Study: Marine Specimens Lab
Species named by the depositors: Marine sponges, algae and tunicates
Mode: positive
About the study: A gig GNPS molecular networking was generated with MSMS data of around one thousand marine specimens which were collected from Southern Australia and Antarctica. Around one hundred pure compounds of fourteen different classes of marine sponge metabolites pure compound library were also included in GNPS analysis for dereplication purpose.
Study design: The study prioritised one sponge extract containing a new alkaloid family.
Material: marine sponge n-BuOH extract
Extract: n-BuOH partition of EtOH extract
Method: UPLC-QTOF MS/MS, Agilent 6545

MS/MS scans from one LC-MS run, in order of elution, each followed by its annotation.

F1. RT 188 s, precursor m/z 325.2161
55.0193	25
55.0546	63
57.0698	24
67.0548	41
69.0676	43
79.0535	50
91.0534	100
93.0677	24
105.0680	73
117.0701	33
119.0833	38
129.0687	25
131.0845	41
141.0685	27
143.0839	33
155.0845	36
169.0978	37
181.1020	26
Composition C22H29O2+; not identified further. Confidence 0.99.
Assigned peaks: 55.0193 C3H3O+; 55.0546 C4H7+; 57.0698 C4H9+; 67.0548 C5H7+; 79.0535 C6H7+; 91.0534 C7H7+; 117.0701 C9H9+; 129.0687 C10H9+; 131.0845 C10H11+; 141.0685 C11H9+; 143.0839 C11H11+; 155.0845 C12H11+; 181.1020 C14H13+

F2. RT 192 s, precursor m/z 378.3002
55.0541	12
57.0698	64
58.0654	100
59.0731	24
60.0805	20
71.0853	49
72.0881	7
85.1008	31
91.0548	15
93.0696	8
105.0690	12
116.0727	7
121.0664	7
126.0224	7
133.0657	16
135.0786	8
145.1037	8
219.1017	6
Composition C23H40NO3+; not identified further. Confidence 0.99.
Assigned peaks: 55.0541 C4H7+; 57.0698 C4H9+; 58.0654 C3H8N+; 60.0805 C3H10N+; 71.0853 C5H11+; 85.1008 C6H13+; 91.0548 C7H7+; 93.0696 C7H9+; 105.0690 C8H9+; 133.0657 C9H9O+

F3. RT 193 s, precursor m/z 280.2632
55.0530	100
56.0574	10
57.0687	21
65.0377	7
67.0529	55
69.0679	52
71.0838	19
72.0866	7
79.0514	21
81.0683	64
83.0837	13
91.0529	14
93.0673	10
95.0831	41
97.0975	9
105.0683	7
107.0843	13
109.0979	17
Composition C18H34NO+; not identified further. Confidence 1.00.
Assigned peaks: 55.0530 C4H7+; 57.0687 C4H9+; 65.0377 C5H5+; 67.0529 C5H7+; 81.0683 C6H9+; 91.0529 C7H7+; 105.0683 C8H9+; 107.0843 C8H11+

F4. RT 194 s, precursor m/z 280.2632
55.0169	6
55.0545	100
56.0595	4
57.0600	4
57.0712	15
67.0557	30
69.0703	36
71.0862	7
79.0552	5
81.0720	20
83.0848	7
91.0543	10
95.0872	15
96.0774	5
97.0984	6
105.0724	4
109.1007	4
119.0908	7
Composition C18H34NO+; not identified further. Confidence 1.00.
Assigned peaks: 55.0169 C3H3O+; 55.0545 C4H7+; 57.0712 C4H9+; 69.0703 C5H9+; 71.0862 C5H11+; 79.0552 C6H7+; 83.0848 C6H11+; 91.0543 C7H7+

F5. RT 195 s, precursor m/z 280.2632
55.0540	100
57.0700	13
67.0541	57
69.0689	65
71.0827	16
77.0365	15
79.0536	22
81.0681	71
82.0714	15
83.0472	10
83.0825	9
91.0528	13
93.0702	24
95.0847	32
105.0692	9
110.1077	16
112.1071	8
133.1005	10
Composition C18H34NO+; not identified further. Confidence 1.00.
Assigned peaks: 55.0540 C4H7+; 57.0700 C4H9+; 67.0541 C5H7+; 69.0689 C5H9+; 79.0536 C6H7+; 91.0528 C7H7+; 93.0702 C7H9+; 95.0847 C7H11+; 105.0692 C8H9+; 133.1005 C10H13+

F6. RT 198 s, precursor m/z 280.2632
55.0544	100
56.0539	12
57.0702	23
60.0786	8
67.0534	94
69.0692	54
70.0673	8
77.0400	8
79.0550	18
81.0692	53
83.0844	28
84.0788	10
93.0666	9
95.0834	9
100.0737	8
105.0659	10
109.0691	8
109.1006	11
Composition C18H34NO+; not identified further. Confidence 1.00.
Assigned peaks: 55.0544 C4H7+; 57.0702 C4H9+; 67.0534 C5H7+; 69.0692 C5H9+; 77.0400 C6H5+; 79.0550 C6H7+; 81.0692 C6H9+; 83.0844 C6H11+; 109.1006 C8H13+

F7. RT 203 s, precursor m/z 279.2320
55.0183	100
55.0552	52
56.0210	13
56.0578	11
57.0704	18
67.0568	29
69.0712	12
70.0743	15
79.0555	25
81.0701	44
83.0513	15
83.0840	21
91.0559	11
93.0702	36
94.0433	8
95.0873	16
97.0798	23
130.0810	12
Composition C18H31O2+; not identified further. Confidence 1.00.
Assigned peaks: 55.0183 C3H3O+; 55.0552 C4H7+; 57.0704 C4H9+; 69.0712 C5H9+; 79.0555 C6H7+; 81.0701 C6H9+; 83.0840 C6H11+; 93.0702 C7H9+

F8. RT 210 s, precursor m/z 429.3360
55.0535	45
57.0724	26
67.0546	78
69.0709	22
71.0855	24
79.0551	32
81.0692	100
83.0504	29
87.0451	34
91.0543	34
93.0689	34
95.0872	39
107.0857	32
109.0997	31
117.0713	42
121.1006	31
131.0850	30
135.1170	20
Ion C28H45O3+, likely [M+H]+ of C28H44O3; structure open. Confidence 0.85.
Candidates for C28H44O3 [M+H]+, with the chance of each: Ergosterol peroxide, CC(C)C(C)C=CC(C)C1CCC2C1(C)CCC1C23C=CC2(CC(O)CCC12C)OO3, p=0.46; Nandrolone decanoate, CCCCCCCCCC(=O)OC1CCC2C3CCC4=CC(=O)CCC4C3CCC12C, p=0.30; 1alpha,25-dihydroxyvitamin D2, C=C1C(=CC=C2CCCC3(C)C2CCC3C(C)C=CC(C)C(C)(C)O)CC(O)CC1O, p=0.06; C=C1C(=CC=C2CCCC3(C)C2CCC3C2(CCCC(C)(C)O)CC2)CC(O)CC1O, p=0.03; something else, p=0.15
Assigned peaks: 55.0535 C4H7+; 67.0546 C5H7+; 69.0709 C5H9+; 71.0855 C5H11+; 79.0551 C6H7+; 81.0692 C6H9+; 83.0504 C5H7O+; 87.0451 C4H7O2+; 91.0543 C7H7+; 93.0689 C7H9+; 107.0857 C8H11+; 109.0997 C8H13+; 121.1006 C9H13+; 131.0850 C10H11+; 135.1170 C10H15+

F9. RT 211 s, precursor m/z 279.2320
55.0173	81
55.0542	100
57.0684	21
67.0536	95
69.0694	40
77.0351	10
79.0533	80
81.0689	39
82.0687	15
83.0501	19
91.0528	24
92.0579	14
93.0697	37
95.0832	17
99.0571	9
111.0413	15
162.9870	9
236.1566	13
Composition C18H31O2+; not identified further. Confidence 1.00.
Assigned peaks: 55.0173 C3H3O+; 55.0542 C4H7+; 57.0684 C4H9+; 67.0536 C5H7+; 69.0694 C5H9+; 79.0533 C6H7+; 81.0689 C6H9+; 83.0501 C5H7O+; 91.0528 C7H7+; 93.0697 C7H9+

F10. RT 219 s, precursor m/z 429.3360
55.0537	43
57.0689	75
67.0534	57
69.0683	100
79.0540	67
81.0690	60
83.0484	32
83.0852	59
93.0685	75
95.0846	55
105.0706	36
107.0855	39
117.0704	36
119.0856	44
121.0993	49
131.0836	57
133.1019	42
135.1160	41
Ion C28H45O3+, likely [M+H]+ of C28H44O3; structure open. Confidence 0.85.
Candidates for C28H44O3 [M+H]+, with the chance of each: Ergosterol peroxide, CC(C)C(C)C=CC(C)C1CCC2C1(C)CCC1C23C=CC2(CC(O)CCC12C)OO3, p=0.46; CC(C)C(C)C=CC(C)C1CCC2C(=CC3OOCC4=C3CC(O)CC4)CCCC21C, p=0.04; C=C1CCC(O)CC12OOC2C=C1CCCC2(C)C1CCC2C(C)C=CC(C)C(C)C, p=0.03; CC1=C(C2C=C3C(CCC4(C)C3CCC4C(C)C=CC(C)C(C)C)OO2)CC(O)CC1, p=0.03; something else, p=0.44
Assigned peaks: 55.0537 C4H7+; 57.0689 C4H9+; 67.0534 C5H7+; 69.0683 C5H9+; 79.0540 C6H7+; 81.0690 C6H9+; 83.0484 C5H7O+; 83.0852 C6H11+; 93.0685 C7H9+; 95.0846 C7H11+; 105.0706 C8H9+; 107.0855 C8H11+; 117.0704 C9H9+; 119.0856 C9H11+; 133.1019 C10H13+; 135.1160 C10H15+

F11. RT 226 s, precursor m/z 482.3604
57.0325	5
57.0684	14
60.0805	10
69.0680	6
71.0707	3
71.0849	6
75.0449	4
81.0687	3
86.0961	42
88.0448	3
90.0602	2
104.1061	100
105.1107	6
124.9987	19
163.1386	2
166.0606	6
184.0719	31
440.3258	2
Level 3: C24H52NO6P | [M+H]+ | LPC O-16:0 or isomer. Branching and the place of the chain on the backbone are not determined.
Assigned peaks: 57.0684 C4H9+; 60.0805 C3H10N+; 71.0849 C5H11+; 75.0449 C3H7O2+; 86.0961 C5H12N+; 104.1061 C5H14NO+; 124.9987 C2H6O4P+; 184.0719 C5H15NO4P+

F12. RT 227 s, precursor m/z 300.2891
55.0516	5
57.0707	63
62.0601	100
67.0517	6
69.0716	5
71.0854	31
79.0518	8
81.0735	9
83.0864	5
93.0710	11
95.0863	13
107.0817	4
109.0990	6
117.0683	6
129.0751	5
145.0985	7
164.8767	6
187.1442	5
N-acylethanolamine; NAE 16:0; C18H37NO2; [M+H]+. Branching and the place of the chain on the backbone are not determined.
Assigned peaks: 57.0707 C4H9+; 62.0601 C2H8NO+; 71.0854 C5H11+; 83.0864 C6H11+; 93.0710 C7H9+; 95.0863 C7H11+

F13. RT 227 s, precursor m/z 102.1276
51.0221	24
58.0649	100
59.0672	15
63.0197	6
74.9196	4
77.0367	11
Ion C6H16N+, likely [M+H]+ of C6H15N; structure open. Confidence 0.91.
Candidates, with the chance of each: Triethylamine, CCN(CC)CC as [M+H]+, p=0.40; trimethyl(propyl)azanium, CCC[N+](C)(C)C as [M]+, p=0.22; N,N-dimethylbutylamine, CCCCN(C)C as [M+H]+, p=0.05; diethyl(dimethyl)azanium, CC[N+](C)(C)CC as [M]+, p=0.04; something else, p=0.29
Assigned peaks: 58.0649 C3H8N+ loss of C3H8

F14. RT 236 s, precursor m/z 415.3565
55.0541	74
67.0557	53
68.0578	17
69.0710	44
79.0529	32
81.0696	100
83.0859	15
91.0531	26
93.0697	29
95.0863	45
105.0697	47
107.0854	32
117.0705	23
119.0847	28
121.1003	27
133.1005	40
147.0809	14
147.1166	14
Composition C28H47O2+; not identified further. Confidence 0.99.
Candidates for C28H46O2 [M+H]+, with the chance of each: C=C1C(=C(C)C=C2CCCC3(C)C2CCC3C(C)CCCC(C)C)CC(O)CC1O, p=0.08; C=C1C(=CC=C2CCCC3(C)C2CCC3C(C)CCCC(C)C)CC(O)CC1CO, p=0.08; C=C1C(=CC=C2CCCC3(C)C2CCC3C(C)CCC(C)C(C)C)CC(O)CC1O, p=0.03; something else, p=0.81
Assigned peaks: 55.0541 C4H7+; 69.0710 C5H9+; 79.0529 C6H7+; 81.0696 C6H9+; 83.0859 C6H11+; 91.0531 C7H7+; 93.0697 C7H9+; 95.0863 C7H11+; 105.0697 C8H9+; 107.0854 C8H11+; 117.0705 C9H9+; 119.0847 C9H11+; 121.1003 C9H13+; 133.1005 C10H13+; 147.0809 C10H11O+; 147.1166 C11H15+

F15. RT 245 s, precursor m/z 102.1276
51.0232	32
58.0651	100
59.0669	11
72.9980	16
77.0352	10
Ion C6H16N+, likely [M+H]+ of C6H15N; structure open. Confidence 0.98.
Candidates for C6H15N [M+H]+, with the chance of each: Triethylamine, CCN(CC)CC, p=0.36; 1,3-Dimethylbutylamine, CC(C)CC(C)N, p=0.11; Dipropylamine, CCCNCCC, p=0.10; N,N-dimethylbutylamine, CCCCN(C)C, p=0.09; something else, p=0.34
Assigned peaks: 58.0651 C3H8N+ loss of C3H8

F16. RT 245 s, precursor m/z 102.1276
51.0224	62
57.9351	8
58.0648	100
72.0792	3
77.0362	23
Ion C6H16N+, likely [M+H]+ of C6H15N; structure open. Confidence 0.92.
Candidates, with the chance of each: Triethylamine, CCN(CC)CC as [M+H]+, p=0.40; trimethyl(propyl)azanium, CCC[N+](C)(C)C as [M]+, p=0.22; N,N-dimethylbutylamine, CCCCN(C)C as [M+H]+, p=0.05; diethyl(dimethyl)azanium, CC[N+](C)(C)CC as [M]+, p=0.04; something else, p=0.29
Assigned peaks: 58.0648 C3H8N+ loss of C3H8

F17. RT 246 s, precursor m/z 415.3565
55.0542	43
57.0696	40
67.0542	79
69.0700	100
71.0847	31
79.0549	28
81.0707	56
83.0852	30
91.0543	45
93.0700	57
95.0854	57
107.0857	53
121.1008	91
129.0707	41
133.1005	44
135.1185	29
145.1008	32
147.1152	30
Composition C28H47O2+; not identified further. Confidence 0.99.
Candidates for C28H46O2 [M+H]+, with the chance of each: C=C1C(=C(C)C=C2CCCC3(C)C2CCC3C(C)CCCC(C)C)CC(O)CC1O, p=0.08; C=C1C(=CC=C2CCCC3(C)C2CCC3C(C)CCCC(C)C)CC(O)CC1CO, p=0.08; C=C1C(=CC=C2CCCC3(C)C2CCC3C(C)CCC(C)C(C)C)CC(O)CC1O, p=0.03; something else, p=0.81
Assigned peaks: 55.0542 C4H7+; 57.0696 C4H9+; 67.0542 C5H7+; 69.0700 C5H9+; 71.0847 C5H11+; 79.0549 C6H7+; 81.0707 C6H9+; 83.0852 C6H11+; 91.0543 C7H7+; 93.0700 C7H9+; 95.0854 C7H11+; 107.0857 C8H11+; 121.1008 C9H13+; 129.0707 C10H9+; 133.1005 C10H13+; 145.1008 C11H13+; 147.1152 C11H15+

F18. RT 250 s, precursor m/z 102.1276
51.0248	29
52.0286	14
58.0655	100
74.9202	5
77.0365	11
Ion C6H16N+, likely [M+H]+ of C6H15N; structure open. Class: Organonitrogen compounds. Confidence 0.98.
Candidates for C6H15N [M+H]+, with the chance of each: Triethylamine, CCN(CC)CC, p=0.36; Dipropylamine, CCCNCCC, p=0.11; 1,3-Dimethylbutylamine, CC(C)CC(C)N, p=0.10; N,N-dimethylbutylamine, CCCCN(C)C, p=0.07; something else, p=0.36
Assigned peaks: 58.0655 C3H8N+ loss of C3H8

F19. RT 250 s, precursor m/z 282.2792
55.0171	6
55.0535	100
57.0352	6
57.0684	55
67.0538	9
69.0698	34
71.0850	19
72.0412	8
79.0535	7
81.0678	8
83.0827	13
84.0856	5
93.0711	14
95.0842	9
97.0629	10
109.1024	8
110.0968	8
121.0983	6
Composition C18H36NO+; not identified further. Confidence 1.00.
Assigned peaks: 55.0171 C3H3O+; 55.0535 C4H7+; 57.0684 C4H9+; 67.0538 C5H7+; 69.0698 C5H9+; 71.0850 C5H11+; 79.0535 C6H7+; 93.0711 C7H9+; 95.0842 C7H11+; 109.1024 C8H13+; 110.0968 C7H12N+

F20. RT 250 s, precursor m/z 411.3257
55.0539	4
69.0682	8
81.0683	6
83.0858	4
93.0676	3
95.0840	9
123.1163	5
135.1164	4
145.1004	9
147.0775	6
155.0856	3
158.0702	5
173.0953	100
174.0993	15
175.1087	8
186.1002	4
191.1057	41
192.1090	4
Composition C28H43O2+; not identified further. Confidence 1.00.
Assigned peaks: 55.0539 C4H7+; 81.0683 C6H9+; 83.0858 C6H11+; 95.0840 C7H11+; 123.1163 C9H15+; 145.1004 C11H13+; 173.0953 C12H13O+; 191.1057 C12H15O2+
